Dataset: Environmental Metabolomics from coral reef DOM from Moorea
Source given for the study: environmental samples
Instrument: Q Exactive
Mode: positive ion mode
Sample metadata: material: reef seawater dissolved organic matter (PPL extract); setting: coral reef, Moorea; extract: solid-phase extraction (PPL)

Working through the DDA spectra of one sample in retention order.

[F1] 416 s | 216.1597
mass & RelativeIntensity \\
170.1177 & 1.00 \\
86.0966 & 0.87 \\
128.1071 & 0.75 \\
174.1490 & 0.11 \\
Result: C11H21NO3, seen as [M+H]+; assigned to Ethyl 3-(N-butylacetamido)propionate, CCCCN(CCC(=O)OCC)C(C)=O. Confidence 0.96.
Fragment ions: 174.1490 C9H20NO2+ (loss of C2H2O); 170.1177 C9H16NO2+ (loss of C2H6O); 128.1071 C7H14NO+ (piece *CN(CCCC)C(C)=O); 86.0966 C5H12N+
Chance of each structure for C11H21NO3 [M+H]+: Ethyl 3-(N-butylacetamido)propionate, CCCCN(CCC(=O)OCC)C(C)=O 96%; other 4%

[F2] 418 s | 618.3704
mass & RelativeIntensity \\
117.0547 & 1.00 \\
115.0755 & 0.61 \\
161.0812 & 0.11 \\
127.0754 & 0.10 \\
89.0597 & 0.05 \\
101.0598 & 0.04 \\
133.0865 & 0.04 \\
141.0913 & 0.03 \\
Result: Ion C27H56NO14+, likely [M+NH4]+ of C27H52O14; structure open. Confidence 0.93.
Fragment ions: 161.0812 C7H13O4+; 133.0865 C6H13O3+; 127.0754 C7H11O2+; 117.0547 C5H9O3+; 115.0755 C6H11O2+; 101.0598 C5H9O2+; 89.0597 C4H9O2+
Chance of each structure for C27H52O14 [M+NH4]+: C=COCCOCCOCCOCCOCCOCCOCCOCCOCCOCCOCCOCC(=O)OC 27%; C=COCCOCCOCCOCCOCCOCCOCCOCCOCCOCCOCCOCCC(=O)O 8%; CCCC(=O)OCCOCCOCCOCCOCCOCCOCCOCCOCCOCCOCC(=O)OC 5%; other 60%

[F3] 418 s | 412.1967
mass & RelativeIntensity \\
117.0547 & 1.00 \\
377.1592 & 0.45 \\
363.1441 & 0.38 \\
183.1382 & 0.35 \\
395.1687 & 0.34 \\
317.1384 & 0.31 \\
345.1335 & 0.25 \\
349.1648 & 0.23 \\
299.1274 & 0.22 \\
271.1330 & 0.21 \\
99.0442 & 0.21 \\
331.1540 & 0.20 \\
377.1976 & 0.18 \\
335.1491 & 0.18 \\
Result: Ion C20H30NO8+, likely [M+NH4]+ of C20H26O8; structure open. Confidence 0.97.
Fragment ions: 377.1592 C20H25O7+ (loss of H2O + NH3); 363.1441 C19H23O7+ (loss of CH7NO); 349.1648 C19H25O6+ (loss of CH5NO2); 345.1335 C19H21O6+ (loss of CH9NO2); 335.1491 C18H23O6+ (loss of C2H7NO2); 331.1540 C19H23O5+ (loss of CH7NO3); 317.1384 C18H21O5+ (loss of C2H9NO3); 299.1274 C18H19O4+; 271.1330 C17H19O3+; 183.1382 C11H19O2+; 117.0547 C5H9O3+; 99.0442 C5H7O2+

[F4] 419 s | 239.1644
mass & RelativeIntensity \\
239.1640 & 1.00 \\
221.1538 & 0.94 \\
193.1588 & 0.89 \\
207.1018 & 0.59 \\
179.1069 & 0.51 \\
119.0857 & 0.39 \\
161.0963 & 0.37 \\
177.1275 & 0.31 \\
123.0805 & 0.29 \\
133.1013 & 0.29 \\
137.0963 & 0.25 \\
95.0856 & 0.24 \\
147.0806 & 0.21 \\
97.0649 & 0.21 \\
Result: The ion is C14H23O3+. Confidence 1.00.
Fragment ions: 239.1640 C14H23O3+ precursor; 221.1538 C14H21O2+ (loss of H2O); 193.1588 C13H21O+ (loss of CH2O2); 179.1069 C11H15O2+ (loss of C3H8O); 177.1275 C12H17O+ (loss of C2H6O2); 161.0963 C11H13O+ (loss of C3H10O2); 137.0963 C9H13O+; 133.1013 C10H13+; 123.0805 C8H11O+; 119.0857 C9H11+; 97.0649 C6H9O+; 95.0856 C7H11+

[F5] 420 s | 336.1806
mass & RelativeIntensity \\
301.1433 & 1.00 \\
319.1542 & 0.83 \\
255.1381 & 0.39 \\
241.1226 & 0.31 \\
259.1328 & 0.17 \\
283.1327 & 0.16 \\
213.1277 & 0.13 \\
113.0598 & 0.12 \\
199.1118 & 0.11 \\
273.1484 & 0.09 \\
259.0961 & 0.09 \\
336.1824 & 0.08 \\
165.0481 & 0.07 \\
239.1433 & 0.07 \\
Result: Ion C18H26NO5+, likely [M+NH4]+ of C18H22O5; structure open. Confidence 0.99.
Fragment ions: 336.1824 C18H26NO5+ precursor; 319.1542 C18H23O5+ (loss of NH3); 301.1433 C18H21O4+ (loss of H2O + NH3); 283.1327 C18H19O3+ (loss of 2 H2O + NH3); 273.1484 C17H21O3+ (loss of CH5NO2); 259.1328 C16H19O3+ (loss of C2H7NO2); 259.0961 C15H15O4+ (loss of C3H11NO); 255.1381 C17H19O2+ (loss of CH7NO3); 241.1226 C16H17O2+ (loss of C2H9NO3); 239.1433 C17H19O+ (loss of CH7NO4); 213.1277 C15H17O+; 199.1118 C14H15O+; 113.0598 C6H9O2+

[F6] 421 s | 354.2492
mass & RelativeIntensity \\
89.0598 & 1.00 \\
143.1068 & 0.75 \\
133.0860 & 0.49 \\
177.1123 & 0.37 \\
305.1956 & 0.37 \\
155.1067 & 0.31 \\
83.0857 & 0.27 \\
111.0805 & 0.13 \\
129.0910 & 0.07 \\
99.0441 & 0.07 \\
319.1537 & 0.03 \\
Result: Ion C16H36NO7+, likely [M+NH4]+ of C16H32O7; structure open. Confidence 1.00.
Fragment ions: 305.1956 C15H29O6+ (loss of CH7NO); 177.1123 C8H17O4+; 155.1067 C9H15O2+; 143.1068 C8H15O2+; 133.0860 C6H13O3+; 129.0910 C7H13O2+; 111.0805 C7H11O+; 99.0441 C5H7O2+; 89.0598 C4H9O2+; 83.0857 C6H11+

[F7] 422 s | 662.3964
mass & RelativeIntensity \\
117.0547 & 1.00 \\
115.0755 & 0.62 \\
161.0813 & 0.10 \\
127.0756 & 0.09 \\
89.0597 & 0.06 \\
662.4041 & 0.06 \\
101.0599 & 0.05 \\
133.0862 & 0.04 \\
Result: Ion C29H60NO15+, likely [M+NH4]+ of C29H56O15; structure open. Confidence 0.97.
Fragment ions: 662.4041 C29H60NO15+ precursor; 161.0813 C7H13O4+; 127.0756 C7H11O2+; 117.0547 C5H9O3+; 115.0755 C6H11O2+; 101.0599 C5H9O2+; 89.0597 C4H9O2+
Chance of each structure for C29H56O15 [M+NH4]+: C=COCCOCCOCCOCCOCCOCCOCCOCCOCCOCCOCCOCCOCC(=O)OC 37%; C=COCCOCCOCCOCCOCCOCCOCCOCCOCCOCCOCCOCCOCCC(=O)O 12%; other 51%

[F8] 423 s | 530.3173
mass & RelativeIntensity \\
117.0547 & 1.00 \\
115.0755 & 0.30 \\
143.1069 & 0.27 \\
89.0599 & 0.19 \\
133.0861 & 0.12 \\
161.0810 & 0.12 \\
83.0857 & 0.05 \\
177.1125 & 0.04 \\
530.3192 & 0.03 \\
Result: Ion C23H48NO12+, likely [M+NH4]+ of C23H44O12; structure open. Likely class: Carboxylic acids and derivatives. Confidence 0.98.
Fragment ions: 530.3192 C23H48NO12+ precursor; 161.0810 C7H13O4+; 143.1069 C8H15O2+; 133.0861 C6H13O3+; 117.0547 C5H9O3+; 115.0755 C6H11O2+; 89.0599 C4H9O2+; 83.0857 C6H11+
Chance of each structure: C=COCCOCCOCCOCCOCCOCCOCCOCCOCCOCCC(=O)O as [M+NH4]+ 10%; C=COCCOCCOCCOCCOCCOCCOCCOCCOCCOCC(=O)OC as [M+NH4]+ 5%; NCCOCCOCCOCCOCCOCCOCCOCCOCCOCCOCCC(=O)O as [M+H]+ 3%; C=CCOCCOCCOCCOCCOCCOCCOCCOCCOCCOCC(=O)O as [M+NH4]+ 3%; other 79%

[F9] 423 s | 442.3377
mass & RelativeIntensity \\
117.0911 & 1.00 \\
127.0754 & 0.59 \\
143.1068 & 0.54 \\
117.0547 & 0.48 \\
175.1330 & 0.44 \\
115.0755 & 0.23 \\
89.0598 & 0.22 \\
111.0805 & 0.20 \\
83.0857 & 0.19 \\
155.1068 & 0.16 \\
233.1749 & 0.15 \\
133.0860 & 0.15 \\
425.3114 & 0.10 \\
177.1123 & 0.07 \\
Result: Ion C21H48NO8+, likely [M+NH4]+ of C21H44O8; structure open. Confidence 0.97.
Fragment ions: 425.3114 C21H45O8+ (loss of NH3); 233.1749 C12H25O4+; 177.1123 C8H17O4+; 175.1330 C9H19O3+; 155.1068 C9H15O2+; 143.1068 C8H15O2+; 133.0860 C6H13O3+; 127.0754 C7H11O2+; 117.0911 C6H13O2+; 117.0547 C5H9O3+; 115.0755 C6H11O2+; 111.0805 C7H11O+; 89.0598 C4H9O2+; 83.0857 C6H11+

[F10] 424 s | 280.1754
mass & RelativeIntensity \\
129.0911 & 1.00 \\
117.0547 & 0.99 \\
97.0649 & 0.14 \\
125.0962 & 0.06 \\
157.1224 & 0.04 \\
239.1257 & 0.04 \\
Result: The ion is C12H26NO6+. Confidence 0.98.
Fragment ions: 157.1224 C9H17O2+; 129.0911 C7H13O2+; 125.0962 C8H13O+; 117.0547 C5H9O3+; 97.0649 C6H9O+

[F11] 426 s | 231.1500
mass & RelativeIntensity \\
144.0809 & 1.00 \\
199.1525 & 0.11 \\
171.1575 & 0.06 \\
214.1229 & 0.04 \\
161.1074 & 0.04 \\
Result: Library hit: tryptamine-C4:0; C14H18N2O; [M+H]+; CCCC(=O)NCCc1c[nH]c2ccccc12.
Fragment ions: 214.1229 C14H16NO+ (loss of NH3); 161.1074 C10H13N2+ (piece *NCCc1c[nH]c2ccccc12); 144.0809 C10H10N+ (piece *CCc1c[nH]c2ccccc12)

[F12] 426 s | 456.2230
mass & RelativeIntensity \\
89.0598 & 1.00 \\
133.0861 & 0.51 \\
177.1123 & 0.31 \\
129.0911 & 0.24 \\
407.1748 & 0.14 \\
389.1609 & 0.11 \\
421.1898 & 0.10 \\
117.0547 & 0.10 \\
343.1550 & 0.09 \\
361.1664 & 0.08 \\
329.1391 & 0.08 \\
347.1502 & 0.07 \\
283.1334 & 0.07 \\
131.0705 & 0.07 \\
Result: Ion C22H34NO9+, likely [M+NH4]+ of C22H30O9; structure open. Confidence 0.97.
Fragment ions: 389.1609 C21H25O7+ (loss of CH9NO2); 361.1664 C20H25O6+ (loss of C2H9NO3); 347.1502 C19H23O6+; 343.1550 C20H23O5+; 329.1391 C19H21O5+; 177.1123 C8H17O4+; 133.0861 C6H13O3+; 131.0705 C6H11O3+; 129.0911 C7H13O2+; 117.0547 C5H9O3+; 89.0598 C4H9O2+

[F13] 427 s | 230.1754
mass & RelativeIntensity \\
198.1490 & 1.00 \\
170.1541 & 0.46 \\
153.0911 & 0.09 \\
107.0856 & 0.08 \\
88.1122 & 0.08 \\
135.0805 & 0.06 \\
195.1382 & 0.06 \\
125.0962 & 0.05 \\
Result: Ion C12H24NO3+, likely [M+H]+ of C12H23NO3; structure open. Confidence 0.78.
Fragment ions: 198.1490 C11H20NO2+ (loss of CH4O); 195.1382 C12H19O2+ (loss of H2O + NH3); 170.1541 C10H20NO+ (loss of C2H4O2); 153.0911 C9H13O2+ (loss of C3H11NO); 135.0805 C9H11O+ (loss of C3H13NO2); 125.0962 C8H13O+; 107.0856 C8H11+; 88.1122 C5H14N+

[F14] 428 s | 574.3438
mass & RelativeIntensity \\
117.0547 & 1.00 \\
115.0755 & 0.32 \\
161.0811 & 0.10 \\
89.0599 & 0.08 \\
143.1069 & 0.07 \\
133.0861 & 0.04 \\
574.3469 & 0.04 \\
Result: Ion C25H52NO13+, likely [M+NH4]+ of C25H48O13; structure open. Confidence 0.97.
Fragment ions: 574.3469 C25H52NO13+ precursor; 161.0811 C7H13O4+; 143.1069 C8H15O2+; 133.0861 C6H13O3+; 117.0547 C5H9O3+; 115.0755 C6H11O2+; 89.0599 C4H9O2+
Chance of each structure: C=COCCOCCOCCOCCOCCOCCOCCOCCOCCOCCOCC(=O)OC as [M+NH4]+ 42%; CCCC(=O)OCCOCCOCCOCCOCCOCCOCCOCCOCCOCC(=O)OC as [M+NH4]+ 8%; C=COCCOCCOCCOCCOCCOCCOCCOCCOCCOCCOCCC(=O)O as [M+NH4]+ 8%; COC(=O)COCCOCCOCCOCCOCCOCCOCCOCCOCC(=O)OC(C)(C)C as [M+NH4]+ 4%; COC(=O)COCCOCCOCCOCCOCCOCCOCCOCCOCCOCCOCCN as [M+H]+ 4%; other 34%

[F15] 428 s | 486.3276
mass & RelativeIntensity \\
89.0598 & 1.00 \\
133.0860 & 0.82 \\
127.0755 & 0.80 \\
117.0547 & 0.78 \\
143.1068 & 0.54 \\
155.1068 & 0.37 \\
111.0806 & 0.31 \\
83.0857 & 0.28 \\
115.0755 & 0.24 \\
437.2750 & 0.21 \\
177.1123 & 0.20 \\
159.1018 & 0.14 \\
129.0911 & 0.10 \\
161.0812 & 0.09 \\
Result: Ion C22H48NO10+, likely [M+NH4]+ of C22H44O10; structure open. Confidence 0.99.
Fragment ions: 437.2750 C21H41O9+ (loss of CH7NO); 177.1123 C8H17O4+; 161.0812 C7H13O4+; 159.1018 C8H15O3+; 155.1068 C9H15O2+; 143.1068 C8H15O2+; 133.0860 C6H13O3+; 129.0911 C7H13O2+; 127.0755 C7H11O2+; 117.0547 C5H9O3+; 115.0755 C6H11O2+; 111.0806 C7H11O+; 89.0598 C4H9O2+; 83.0857 C6H11+

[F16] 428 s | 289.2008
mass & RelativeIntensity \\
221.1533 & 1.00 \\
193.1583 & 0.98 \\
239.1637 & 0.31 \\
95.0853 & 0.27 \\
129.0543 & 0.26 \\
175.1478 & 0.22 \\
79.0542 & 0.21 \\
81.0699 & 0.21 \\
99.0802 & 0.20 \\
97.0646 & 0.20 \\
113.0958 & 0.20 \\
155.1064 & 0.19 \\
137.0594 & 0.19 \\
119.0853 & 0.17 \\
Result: Ion C15H29O5+, likely [M+H]+ of C15H28O5; structure open. Confidence 1.00.
Fragment ions: 239.1637 C14H23O3+ (loss of CH6O2); 221.1533 C14H21O2+ (loss of CH8O3); 193.1583 C13H21O+ (loss of C2H8O4); 175.1478 C13H19+; 155.1064 C9H15O2+; 137.0594 C8H9O2+; 129.0543 C6H9O3+; 119.0853 C9H11+; 113.0958 C7H13O+; 99.0802 C6H11O+; 97.0646 C6H9O+; 95.0853 C7H11+; 81.0699 C6H9+; 79.0542 C6H7+

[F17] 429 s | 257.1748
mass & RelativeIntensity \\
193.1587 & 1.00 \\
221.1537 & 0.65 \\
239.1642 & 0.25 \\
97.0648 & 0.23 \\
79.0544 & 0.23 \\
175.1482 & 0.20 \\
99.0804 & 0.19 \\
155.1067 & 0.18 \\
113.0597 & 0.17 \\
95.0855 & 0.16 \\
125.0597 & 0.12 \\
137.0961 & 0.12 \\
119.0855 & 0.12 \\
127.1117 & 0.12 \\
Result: The ion is C14H25O4+. Confidence 1.00.
Fragment ions: 239.1642 C14H23O3+ (loss of H2O); 221.1537 C14H21O2+ (loss of 2 H2O); 193.1587 C13H21O+ (loss of CH2O2 + H2O); 175.1482 C13H19+ (loss of CH6O4); 155.1067 C9H15O2+; 137.0961 C9H13O+; 127.1117 C8H15O+; 125.0597 C7H9O2+; 119.0855 C9H11+; 113.0597 C6H9O2+; 99.0804 C6H11O+; 97.0648 C6H9O+; 95.0855 C7H11+; 79.0544 C6H7+

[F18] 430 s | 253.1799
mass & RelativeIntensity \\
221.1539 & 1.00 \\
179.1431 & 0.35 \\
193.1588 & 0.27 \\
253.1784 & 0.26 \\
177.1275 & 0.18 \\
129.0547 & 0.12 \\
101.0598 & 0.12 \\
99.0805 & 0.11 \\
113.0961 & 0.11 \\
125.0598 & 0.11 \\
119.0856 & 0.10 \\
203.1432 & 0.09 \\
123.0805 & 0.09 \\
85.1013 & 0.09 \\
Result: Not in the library, but it fragments like Methyl jasmonate (CCC=CCC1C(=O)CCC1CC(=O)OC) offset by +28.0313 = +C2H4. Likely C15H24O3, observed as [M+H]+. The scaffold is a hypothesis.
Fragment ions: 253.1784 C15H25O3+ precursor; 221.1539 C14H21O2+ (loss of CH4O); 203.1432 C14H19O+ (loss of CH6O2); 193.1588 C13H21O+ (loss of C2H4O2); 179.1431 C12H19O+ (loss of C3H6O2); 177.1275 C12H17O+ (loss of C3H8O2); 123.0805 C8H11O+; 119.0856 C9H11+; 113.0961 C7H13O+; 85.1013 C6H13+

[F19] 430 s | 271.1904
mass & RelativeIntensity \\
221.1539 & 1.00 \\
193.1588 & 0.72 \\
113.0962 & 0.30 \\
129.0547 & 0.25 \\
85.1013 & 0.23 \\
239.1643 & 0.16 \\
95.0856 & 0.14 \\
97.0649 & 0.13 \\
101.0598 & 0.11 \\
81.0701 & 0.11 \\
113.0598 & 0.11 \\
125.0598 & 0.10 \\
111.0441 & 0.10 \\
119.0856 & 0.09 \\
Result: Ion C15H27O4+, likely [M+H]+ of C15H26O4; structure open. Confidence 0.85.
Fragment ions: 239.1643 C14H23O3+ (loss of CH4O); 221.1539 C14H21O2+ (loss of CH6O2); 193.1588 C13H21O+ (loss of C2H6O3); 129.0547 C6H9O3+; 125.0598 C7H9O2+; 119.0856 C9H11+; 113.0962 C7H13O+; 113.0598 C6H9O2+; 111.0441 C6H7O2+; 101.0598 C5H9O2+; 97.0649 C6H9O+; 95.0856 C7H11+; 85.1013 C6H13+; 81.0701 C6H9+

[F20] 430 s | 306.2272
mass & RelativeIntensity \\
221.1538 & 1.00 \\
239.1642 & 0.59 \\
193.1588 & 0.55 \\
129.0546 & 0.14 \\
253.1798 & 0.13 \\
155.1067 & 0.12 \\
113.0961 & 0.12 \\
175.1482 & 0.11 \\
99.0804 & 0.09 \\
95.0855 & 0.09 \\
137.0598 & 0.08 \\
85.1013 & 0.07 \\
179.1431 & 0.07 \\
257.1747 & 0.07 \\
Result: Ion C15H32NO5+, likely [M+NH4]+ of C15H28O5; structure open. Confidence 0.96.
Fragment ions: 257.1747 C14H25O4+ (loss of CH7NO); 253.1798 C15H25O3+ (loss of 2 H2O + NH3); 239.1642 C14H23O3+ (loss of CH9NO2); 221.1538 C14H21O2+ (loss of CH11NO3); 193.1588 C13H21O+; 179.1431 C12H19O+; 175.1482 C13H19+; 155.1067 C9H15O2+; 137.0598 C8H9O2+; 129.0546 C6H9O3+; 113.0961 C7H13O+; 99.0804 C6H11O+; 95.0855 C7H11+; 85.1013 C6H13+

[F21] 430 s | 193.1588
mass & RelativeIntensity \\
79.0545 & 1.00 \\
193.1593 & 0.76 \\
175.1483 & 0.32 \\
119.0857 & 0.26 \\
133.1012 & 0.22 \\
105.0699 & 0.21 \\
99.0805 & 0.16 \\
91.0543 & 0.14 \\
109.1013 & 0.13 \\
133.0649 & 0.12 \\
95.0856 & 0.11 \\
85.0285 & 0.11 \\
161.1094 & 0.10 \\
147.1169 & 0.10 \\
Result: The ion is C13H21O+. Confidence 1.00.
Fragment ions: 193.1593 C13H21O+ precursor; 175.1483 C13H19+ (loss of H2O); 147.1169 C11H15+ (loss of C2H6O); 133.1012 C10H13+ (loss of C3H8O); 119.0857 C9H11+ (loss of C4H10O); 109.1013 C8H13+ (loss of C5H8O); 105.0699 C8H9+ (loss of C5H12O); 99.0805 C6H11O+ (loss of C7H10); 95.0856 C7H11+ (loss of C6H10O); 91.0543 C7H7+; 79.0545 C6H7+

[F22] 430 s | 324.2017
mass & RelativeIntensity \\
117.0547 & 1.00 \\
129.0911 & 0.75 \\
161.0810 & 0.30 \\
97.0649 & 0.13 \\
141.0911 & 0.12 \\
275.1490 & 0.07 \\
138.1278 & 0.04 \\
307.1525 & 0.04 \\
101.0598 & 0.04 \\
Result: Ion C14H30NO7+, likely [M+NH4]+ of C14H26O7; structure open. Confidence 0.97.
Fragment ions: 275.1490 C13H23O6+ (loss of CH7NO); 161.0810 C7H13O4+; 141.0911 C8H13O2+; 129.0911 C7H13O2+; 117.0547 C5H9O3+; 97.0649 C6H9O+

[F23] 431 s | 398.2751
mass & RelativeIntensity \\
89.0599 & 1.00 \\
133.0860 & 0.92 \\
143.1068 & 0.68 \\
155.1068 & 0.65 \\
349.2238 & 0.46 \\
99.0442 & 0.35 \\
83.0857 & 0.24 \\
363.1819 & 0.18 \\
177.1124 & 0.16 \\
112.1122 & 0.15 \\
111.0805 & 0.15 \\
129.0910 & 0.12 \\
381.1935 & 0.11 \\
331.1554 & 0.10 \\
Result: Ion C18H40NO8+, likely [M+NH4]+ of C18H36O8; structure open. Confidence 0.98.
Fragment ions: 349.2238 C17H33O7+ (loss of CH7NO); 177.1124 C8H17O4+; 155.1068 C9H15O2+; 143.1068 C8H15O2+; 133.0860 C6H13O3+; 129.0910 C7H13O2+; 111.0805 C7H11O+; 99.0442 C5H7O2+; 89.0599 C4H9O2+; 83.0857 C6H11+

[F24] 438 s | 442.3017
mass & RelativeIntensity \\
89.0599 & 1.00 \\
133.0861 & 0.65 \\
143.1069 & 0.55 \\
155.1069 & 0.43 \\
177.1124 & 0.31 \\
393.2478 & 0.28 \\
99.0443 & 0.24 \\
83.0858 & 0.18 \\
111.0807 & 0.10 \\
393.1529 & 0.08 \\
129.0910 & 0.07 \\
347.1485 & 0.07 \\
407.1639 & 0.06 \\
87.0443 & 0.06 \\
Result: Ion C20H44NO9+, likely [M+NH4]+ of C20H40O9; structure open. Confidence 0.99.
Fragment ions: 393.2478 C19H37O8+ (loss of CH7NO); 177.1124 C8H17O4+; 155.1069 C9H15O2+; 143.1069 C8H15O2+; 133.0861 C6H13O3+; 129.0910 C7H13O2+; 111.0807 C7H11O+; 99.0443 C5H7O2+; 89.0599 C4H9O2+; 87.0443 C4H7O2+; 83.0858 C6H11+

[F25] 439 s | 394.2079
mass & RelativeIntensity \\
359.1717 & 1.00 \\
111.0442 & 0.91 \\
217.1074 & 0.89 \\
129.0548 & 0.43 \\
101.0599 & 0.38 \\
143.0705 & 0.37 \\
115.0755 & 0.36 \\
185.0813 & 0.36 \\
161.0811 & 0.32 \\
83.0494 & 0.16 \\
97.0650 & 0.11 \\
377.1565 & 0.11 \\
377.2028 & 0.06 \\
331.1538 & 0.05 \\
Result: Ion C17H32NO9+, likely [M+NH4]+ of C17H28O9; structure open. Confidence 0.99.
Fragment ions: 359.1717 C17H27O8+ (loss of H2O + NH3); 217.1074 C10H17O5+; 185.0813 C9H13O4+; 161.0811 C7H13O4+; 143.0705 C7H11O3+; 129.0548 C6H9O3+; 115.0755 C6H11O2+; 111.0442 C6H7O2+; 101.0599 C5H9O2+; 97.0650 C6H9O+; 83.0494 C5H7O+

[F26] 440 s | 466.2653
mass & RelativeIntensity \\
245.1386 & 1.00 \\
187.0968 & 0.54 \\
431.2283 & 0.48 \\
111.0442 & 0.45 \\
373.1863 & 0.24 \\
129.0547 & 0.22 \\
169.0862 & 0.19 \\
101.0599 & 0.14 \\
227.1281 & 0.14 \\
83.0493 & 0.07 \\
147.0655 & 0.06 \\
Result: Ion C21H40NO10+, likely [M+NH4]+ of C21H36O10; structure open. Confidence 0.95.
Fragment ions: 431.2283 C21H35O9+ (loss of H2O + NH3); 373.1863 C18H29O8+ (loss of C3H11NO2); 245.1386 C12H21O5+; 227.1281 C12H19O4+; 187.0968 C9H15O4+; 169.0862 C9H13O3+; 147.0655 C6H11O4+; 129.0547 C6H9O3+; 111.0442 C6H7O2+; 101.0599 C5H9O2+; 83.0493 C5H7O+

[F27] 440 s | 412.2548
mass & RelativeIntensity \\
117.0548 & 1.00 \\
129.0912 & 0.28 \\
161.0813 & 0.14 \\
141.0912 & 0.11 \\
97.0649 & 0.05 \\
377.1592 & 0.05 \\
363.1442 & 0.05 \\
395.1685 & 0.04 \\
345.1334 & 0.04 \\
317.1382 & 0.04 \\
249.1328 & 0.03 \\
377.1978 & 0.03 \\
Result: Ion C18H38NO9+, likely [M+NH4]+ of C18H34O9; structure open. Confidence 0.99.
Fragment ions: 161.0813 C7H13O4+; 141.0912 C8H13O2+; 129.0912 C7H13O2+; 117.0548 C5H9O3+; 97.0649 C6H9O+

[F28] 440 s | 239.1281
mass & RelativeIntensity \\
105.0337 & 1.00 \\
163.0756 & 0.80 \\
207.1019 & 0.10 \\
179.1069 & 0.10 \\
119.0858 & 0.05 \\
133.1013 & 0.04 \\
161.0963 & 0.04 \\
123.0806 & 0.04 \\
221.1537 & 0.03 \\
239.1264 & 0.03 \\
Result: Ion C13H19O4+, likely [M+H]+ of C13H18O4; structure open. Likely class: Benzene and substituted derivatives. Confidence 0.95.
Fragment ions: 239.1264 C13H19O4+ precursor; 207.1019 C12H15O3+ (loss of CH4O); 179.1069 C11H15O2+ (loss of C2H4O2); 163.0756 C10H11O2+ (loss of C3H8O2); 161.0963 C11H13O+ (loss of C2H6O3); 133.1013 C10H13+; 119.0858 C9H11+; 105.0337 C7H5O+

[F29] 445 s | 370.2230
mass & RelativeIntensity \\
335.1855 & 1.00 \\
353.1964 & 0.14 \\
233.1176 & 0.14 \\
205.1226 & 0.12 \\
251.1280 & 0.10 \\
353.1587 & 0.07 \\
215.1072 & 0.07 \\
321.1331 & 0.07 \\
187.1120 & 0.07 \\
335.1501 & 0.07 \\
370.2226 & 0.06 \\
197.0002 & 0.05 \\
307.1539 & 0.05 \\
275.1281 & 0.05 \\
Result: Ion C19H32NO6+, likely [M+NH4]+ of C19H28O6; structure open. Confidence 0.98.
Fragment ions: 370.2226 C19H32NO6+ precursor; 353.1964 C19H29O6+ (loss of NH3); 335.1855 C19H27O5+ (loss of H2O + NH3); 307.1539 C17H23O5+ (loss of C2H9NO); 275.1281 C16H19O4+ (loss of C3H13NO2); 251.1280 C14H19O4+; 205.1226 C13H17O2+; 187.1120 C13H15O+

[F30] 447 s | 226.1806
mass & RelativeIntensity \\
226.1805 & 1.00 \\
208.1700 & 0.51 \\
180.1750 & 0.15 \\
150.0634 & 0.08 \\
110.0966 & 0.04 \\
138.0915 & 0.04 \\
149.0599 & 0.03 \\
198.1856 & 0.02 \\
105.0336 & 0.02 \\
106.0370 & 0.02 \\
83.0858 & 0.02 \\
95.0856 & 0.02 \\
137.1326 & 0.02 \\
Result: Ion C13H24NO2+, likely [M+H]+ of C13H23NO2; structure open. Confidence 0.86.
Fragment ions: 226.1805 C13H24NO2+ precursor; 208.1700 C13H22NO+ (loss of H2O); 198.1856 C12H24NO+ (loss of CO); 180.1750 C12H22N+ (loss of CH2O2); 138.0915 C8H12NO+ (loss of C5H12O); 110.0966 C7H12N+; 105.0336 C7H5O+; 83.0858 C6H11+

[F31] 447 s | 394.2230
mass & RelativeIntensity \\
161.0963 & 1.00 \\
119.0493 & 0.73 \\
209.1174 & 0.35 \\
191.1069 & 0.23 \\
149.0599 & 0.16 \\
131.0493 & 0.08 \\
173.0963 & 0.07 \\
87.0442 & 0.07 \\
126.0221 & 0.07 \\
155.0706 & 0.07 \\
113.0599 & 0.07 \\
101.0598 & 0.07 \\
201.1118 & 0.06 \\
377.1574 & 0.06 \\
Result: Ion C21H32NO6+, likely [M+NH4]+ of C21H28O6; structure open. Likely class: Benzene and substituted derivatives. Confidence 0.95.
Fragment ions: 209.1174 C12H17O3+; 201.1118 C10H17O4+; 191.1069 C12H15O2+; 173.0963 C12H13O+; 161.0963 C11H13O+; 155.0706 C8H11O3+; 149.0599 C9H9O2+; 131.0493 C9H7O+; 119.0493 C8H7O+; 113.0599 C6H9O2+; 101.0598 C5H9O2+; 87.0442 C4H7O2+
Chance of each structure for C21H28O6 [M+NH4]+: Bisphenol A bis(2,3-dihydroxypropyl) ether, CC(C)(c1ccc(OCC(O)CO)cc1)c1ccc(OCC(O)CO)cc1 32%; CC(C)(c1ccccc1OCC(O)CO)c1ccccc1OCC(O)CO 4%; other 64%

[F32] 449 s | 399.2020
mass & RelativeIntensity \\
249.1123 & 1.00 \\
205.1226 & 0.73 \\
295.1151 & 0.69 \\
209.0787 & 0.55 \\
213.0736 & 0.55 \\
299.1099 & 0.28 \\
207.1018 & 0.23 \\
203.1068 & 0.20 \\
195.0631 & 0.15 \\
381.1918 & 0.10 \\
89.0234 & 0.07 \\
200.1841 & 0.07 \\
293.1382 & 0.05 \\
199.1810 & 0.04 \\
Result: Unassigned.

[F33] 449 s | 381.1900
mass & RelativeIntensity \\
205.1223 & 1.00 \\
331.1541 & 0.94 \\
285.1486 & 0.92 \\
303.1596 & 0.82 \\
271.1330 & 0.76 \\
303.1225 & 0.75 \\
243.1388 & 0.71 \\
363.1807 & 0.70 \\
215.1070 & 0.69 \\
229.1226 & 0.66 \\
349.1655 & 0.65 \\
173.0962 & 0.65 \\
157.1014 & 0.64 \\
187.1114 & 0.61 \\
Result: Ion C20H29O7+, likely [M+H]+ of C20H28O7; structure open. Confidence 0.94.
Fragment ions: 363.1807 C20H27O6+ (loss of H2O); 349.1655 C19H25O6+ (loss of CH4O); 331.1541 C19H23O5+ (loss of CH6O2); 303.1596 C18H23O4+ (loss of C2H6O3); 303.1225 C17H19O5+ (loss of C3H10O2); 285.1486 C18H21O3+ (loss of C2H8O4); 271.1330 C17H19O3+; 243.1388 C16H19O2+; 229.1226 C15H17O2+; 215.1070 C14H15O2+; 205.1223 C13H17O2+; 187.1114 C13H15O+; 173.0962 C12H13O+; 157.1014 C12H13+
